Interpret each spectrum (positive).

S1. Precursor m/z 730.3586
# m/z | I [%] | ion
129.1026 | 5 | C6H13N2O+
147.1129 | 8 | C6H15N2O2+
217.1332 | 25 | C13H17N2O+
226.1552 | 15 | C11H20N3O2+
244.1655 | 100 | C11H22N3O3+
245.1289 | 6 | C14H17N2O2+
245.1683 | 12 | 
340.1320 | 19 | 
391.2333 | 5 | 
459.2072 | 5 | C23H31N4O4S+
488.2870 | 14 | 
730.3586 | 77 | precursor
Annotation?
C35H52N7O8S+; most likely C35H51N7O8S as [M+H]+. No structure assigned. Confidence 0.96. Eluted at 275 s.
Chance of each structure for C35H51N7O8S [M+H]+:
- 0.23 CSCCC(NC(=O)C1CCC(=O)N1)C(=O)N1CCCC1C(=O)NC(Cc1ccccc1)C(=O)N1CCCC1C(=O)NC(CCCCN)C(=O)O (in silico)
- 0.77 other

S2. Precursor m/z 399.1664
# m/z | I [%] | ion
139.0469 | 8 | 
165.0248 | 5 | 
171.0441 | 4 | C11H7O2+
185.0720 | 28 | C11H9N2O+
212.0847 | 11 | 
213.0657 | 33 | C12H9N2O2+
214.0679 | 7 | 
248.1171 | 10 | 
257.1399 | 4 | C14H17N4O+
266.1280 | 100 | C16H16N3O+
267.0989 | 4 | C12H15N2O5+
267.1304 | 16 | 
280.1482 | 20 | 
281.1507 | 5 | 
294.1310 | 7 | 
296.2980 | 5 | 
306.0205 | 5 | 
336.2300 | 4 | 
Best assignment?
C20H23N4O5+; most likely C20H22N4O5 as [M+H]+. No structure assigned. Confidence 0.94. Eluted at 498 s.
Chance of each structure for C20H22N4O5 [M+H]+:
- 0.22 CC(C)C(NC(=O)c1cc2c(cn1)[nH]c1ccccc12)C(=O)NC(CO)C(=O)O (in silico)
- 0.78 other

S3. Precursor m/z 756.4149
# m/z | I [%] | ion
133.0846 | 100 | 
147.1018 | 34 | C7H15O3+
176.0382 | 62 | 
177.1116 | 81 | 
200.1049 | 36 | 
201.1234 | 53 | C9H17N2O3+
229.1193 | 41 | C11H13N6+
229.1560 | 38 | 
231.0807 | 80 | 
244.0930 | 69 | 
247.0751 | 49 | 
248.1076 | 33 | 
264.1028 | 34 | 
284.1567 | 41 | 
286.1383 | 40 | 
315.1258 | 36 | 
341.1270 | 36 | 
490.1552 | 35 | C23H18F2N9O2+
What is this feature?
Best formula C41H51F2N9O3 as [M+H]+; not identified further. Eluted at 437 s.

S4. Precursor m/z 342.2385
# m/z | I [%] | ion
183.1488 | 11 | C10H19N2O+
229.1542 | 100 | C11H21N2O3+
230.1572 | 13 | 
What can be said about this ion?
[M+H]+ of C17H31N3O4: diprotin A, CCC(C)C(N)C(=O)N1CCCC1C(=O)NC(C(=O)O)C(C)CC, or an isomer much like it. Confidence 0.95. Eluted at 259 s.
Chance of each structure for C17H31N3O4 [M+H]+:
- 0.40 diprotin A, CCC(C)C(N)C(=O)N1CCCC1C(=O)NC(C(=O)O)C(C)CC
- 0.06 Ile-Pro-Leu, CCC(C)C(N)C(=O)N1CCCC1C(=O)NC(CC(C)C)C(=O)O
- 0.05 Leu-Pro-Ile, CCC(C)C(NC(=O)C1CCCN1C(=O)C(N)CC(C)C)C(=O)O
- 0.49 other

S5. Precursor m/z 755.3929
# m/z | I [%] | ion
167.0816 | 5 | C8H11N2O2+
184.1080 | 12 | C8H14N3O2+
195.0768 | 4 | C9H11N2O3+
212.1027 | 69 | C9H14N3O3+
213.1054 | 7 | 
229.1545 | 100 | C11H21N2O3+
230.1578 | 12 | 
244.1291 | 18 | C10H18N3O4+
309.1489 | 6 | C20H21O3+
316.1500 | 8 | C13H22N3O6+
343.1974 | 9 | 
413.2028 | 5 | 
423.2241 | 5 | 
440.2499 | 74 | 
441.2523 | 19 | 
527.2462 | 8 | C22H35N6O9+
755.3926 | 7 | precursor
Which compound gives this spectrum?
C33H55N8O12+; most likely C33H54N8O12 as [M+H]+. No structure assigned. Confidence 0.99. Eluted at 266 s.

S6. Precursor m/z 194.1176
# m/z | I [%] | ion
105.0702 | 11 | C8H9+ (loss of C3H7NO2)
107.0492 | 69 | C7H7O+ (loss of C4H9NO)
135.0438 | 100 | C8H7O2+ (loss of C3H9N)
136.0482 | 18 | 
192.1169 | 4 | 
194.1168 | 16 | precursor
Which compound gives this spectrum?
Composition C11H16NO2+; not identified further. Confidence 1.00. Eluted at 785 s.
Chance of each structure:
- 0.14 (4-carboxyphenyl)methyl-trimethylazanium, C[N+](C)(C)Cc1ccc(C(=O)O)cc1 as [M]+
- 0.03 2-phenyl-2-(trimethylazaniumyl)acetate, C[N+](C)(C)C(C(=O)[O-])c1ccccc1 as [M+H]+
- 0.03 C[N+](C)(C)CC(=O)c1ccc(O)cc1 as [M]+ (in silico)
- 0.80 other

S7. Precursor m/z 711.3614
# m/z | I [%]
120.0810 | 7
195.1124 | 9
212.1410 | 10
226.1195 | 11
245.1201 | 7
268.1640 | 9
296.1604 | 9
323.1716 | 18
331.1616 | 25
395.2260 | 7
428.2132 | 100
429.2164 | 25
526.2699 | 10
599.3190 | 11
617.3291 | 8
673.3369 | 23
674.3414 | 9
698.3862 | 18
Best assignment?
No annotation. Eluted at 345 s.

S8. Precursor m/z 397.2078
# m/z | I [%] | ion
110.0716 | 24 | C5H8N3+
116.0719 | 15 | 
120.0798 | 9 | 
127.0872 | 8 | C6H11N2O+
155.0845 | 8 | 
166.0617 | 11 | C7H8N3O2+
169.0615 | 13 | C7H9N2O3+
183.0750 | 20 | 
183.1496 | 56 | C10H19N2O+
209.1436 | 10 | 
217.1314 | 8 | 
220.1090 | 10 | C11H14N3O2+
226.1181 | 9 | C10H16N3O3+
229.1547 | 100 | C11H21N2O3+
230.1571 | 9 | 
237.1359 | 21 | C13H19NO3+•
266.1139 | 34 | C12H16N3O4+
351.2074 | 20 | 
Identity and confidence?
C18H29N4O6+; most likely C18H28N4O6 as [M+H]+. No structure assigned. Confidence 0.92. Eluted at 290 s.
Chance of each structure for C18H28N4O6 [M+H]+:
- 0.12 CCC(C)C(NC(=O)C1CCCN1C(=O)CNC(=O)C1CCC(=O)N1)C(=O)O (in silico)
- 0.06 CC(C)CC(NC(=O)C1CCCN1C(=O)CNC(=O)C1CCC(=O)N1)C(=O)O (in silico)
- 0.82 other

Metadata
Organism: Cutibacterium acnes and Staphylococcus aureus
MS platform: maXis
Sample: extract: methanol-water (4:1); material: culture XAD16 extract; setting: anaerobic; method: C18 reversed phase, maXis Q-TOF, ESI positive; medium: BHI with XAD16; treatment: coculture; strain: KPA171202 and JE2
Study: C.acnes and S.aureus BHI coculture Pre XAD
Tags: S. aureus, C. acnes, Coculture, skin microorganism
